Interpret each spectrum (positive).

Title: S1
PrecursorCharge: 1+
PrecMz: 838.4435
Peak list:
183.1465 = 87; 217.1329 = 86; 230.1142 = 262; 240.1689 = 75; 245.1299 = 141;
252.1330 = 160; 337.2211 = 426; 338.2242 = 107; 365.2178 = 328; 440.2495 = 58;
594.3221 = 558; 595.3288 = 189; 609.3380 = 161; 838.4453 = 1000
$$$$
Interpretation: Ion C41H60N9O10+, likely [M+H]+ of C41H59N9O10; structure open. Likely class: Peptidomimetics. Estimated probability 0.96. Retention time: 3.0 min.
Ranked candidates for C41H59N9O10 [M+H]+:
CCC(C)C(NC(=O)C1CCCN1C(=O)CNC(=O)C1CCCN1C(=O)C(Cc1ccccc1)NC(=O)C1CCCN1)C(=O)N1CCCC1C(=O)NC(CC(N)=O)C(=O)O: 52%
CC(C)CC(NC(=O)C1CCCN1C(=O)CNC(=O)C1CCCN1C(=O)C(Cc1ccccc1)NC(=O)C1CCCN1)C(=O)N1CCCC1C(=O)NC(CC(N)=O)C(=O)O (in silico): 5%
not listed: 43%

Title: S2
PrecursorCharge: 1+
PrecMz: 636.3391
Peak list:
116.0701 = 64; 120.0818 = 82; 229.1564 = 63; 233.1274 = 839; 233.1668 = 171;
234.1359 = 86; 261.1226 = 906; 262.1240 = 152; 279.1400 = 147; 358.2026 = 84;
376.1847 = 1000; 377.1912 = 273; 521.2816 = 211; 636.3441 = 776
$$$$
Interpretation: Ion C34H46N5O7+, likely [M+H]+ of C34H45N5O7; structure open. Estimated probability 0.95. Retention time: 3.2 min.
Ranked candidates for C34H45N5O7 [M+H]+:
CCC(C)C(NC(=O)C(N)Cc1ccccc1)C(=O)N1CCCC1C(=O)NC(Cc1ccc(O)cc1)C(=O)N1CCCC1C(=O)O (in silico): 7%
CC(C)CC(NC(=O)C(N)Cc1ccccc1)C(=O)N1CCCC1C(=O)NC(Cc1ccc(O)cc1)C(=O)N1CCCC1C(=O)O (in silico): 5%
not listed: 88%

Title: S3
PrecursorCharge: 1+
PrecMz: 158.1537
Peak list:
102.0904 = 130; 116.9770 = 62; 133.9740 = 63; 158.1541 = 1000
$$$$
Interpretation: Ion C9H20NO+, likely [M+H]+ of C9H19NO; structure open. Estimated probability 0.91. Retention time: 4.3 min.

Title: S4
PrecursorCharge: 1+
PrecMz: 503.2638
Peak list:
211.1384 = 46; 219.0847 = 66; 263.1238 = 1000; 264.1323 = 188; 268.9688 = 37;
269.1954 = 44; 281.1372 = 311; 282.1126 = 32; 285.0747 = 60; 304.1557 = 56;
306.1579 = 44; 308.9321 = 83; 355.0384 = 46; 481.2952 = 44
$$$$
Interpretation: The ion is C26H40NaO8+. Estimated probability 0.96. Retention time: 5.0 min.

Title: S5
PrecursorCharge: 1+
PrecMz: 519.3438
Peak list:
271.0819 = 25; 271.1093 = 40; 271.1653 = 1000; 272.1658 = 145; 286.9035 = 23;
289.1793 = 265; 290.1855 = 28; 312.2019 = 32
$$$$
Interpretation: The ion is C32H48NaO4+. Estimated probability 0.97. Retention time: 6.0 min.

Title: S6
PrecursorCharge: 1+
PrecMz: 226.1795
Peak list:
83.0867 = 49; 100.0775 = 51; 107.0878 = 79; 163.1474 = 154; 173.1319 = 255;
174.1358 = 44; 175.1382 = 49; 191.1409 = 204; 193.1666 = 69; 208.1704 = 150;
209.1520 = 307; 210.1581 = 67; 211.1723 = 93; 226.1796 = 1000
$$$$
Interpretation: Fragments: 209.1520 C13H21O2+, 191.1409 C13H19O+, 173.1319 C13H17+. The ion is C13H24NO2+. Estimated probability 0.95. Retention time: 7.7 min.

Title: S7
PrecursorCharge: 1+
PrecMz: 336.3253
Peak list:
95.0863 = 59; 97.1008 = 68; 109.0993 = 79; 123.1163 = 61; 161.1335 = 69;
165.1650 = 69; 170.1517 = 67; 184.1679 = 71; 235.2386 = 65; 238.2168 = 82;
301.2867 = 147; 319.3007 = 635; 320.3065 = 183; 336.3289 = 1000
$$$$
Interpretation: Main product ions: 319.3007 C22H39O+, 301.2867 C22H37+, 238.2168 C15H28NO+, 109.0993 C8H13+. Tentative composition C22H42NO+. Estimated probability 0.75. Retention time: 8.0 min.

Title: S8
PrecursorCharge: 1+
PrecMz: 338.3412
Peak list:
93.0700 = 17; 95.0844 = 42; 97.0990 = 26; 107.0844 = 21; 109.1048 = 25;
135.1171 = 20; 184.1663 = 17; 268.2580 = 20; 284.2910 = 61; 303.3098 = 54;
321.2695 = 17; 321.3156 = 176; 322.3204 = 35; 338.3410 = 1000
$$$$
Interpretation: The ion is C22H44NO+. Estimated probability 0.92. Retention time: 8.5 min.

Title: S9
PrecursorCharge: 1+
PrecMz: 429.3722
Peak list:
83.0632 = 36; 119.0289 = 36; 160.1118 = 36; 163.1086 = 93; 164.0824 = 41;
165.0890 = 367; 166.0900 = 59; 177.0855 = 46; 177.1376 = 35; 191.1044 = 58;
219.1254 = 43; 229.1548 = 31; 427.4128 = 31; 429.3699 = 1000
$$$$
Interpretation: The ion is C29H49O2+. Estimated probability 0.93. Retention time: 9.7 min.

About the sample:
Instrument: maXis
Study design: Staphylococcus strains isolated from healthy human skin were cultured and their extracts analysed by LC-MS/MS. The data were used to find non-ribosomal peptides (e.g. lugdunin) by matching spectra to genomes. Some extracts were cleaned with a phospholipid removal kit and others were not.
Run type: blank
Study: Staphylococcus healthy skin isolates
Accession: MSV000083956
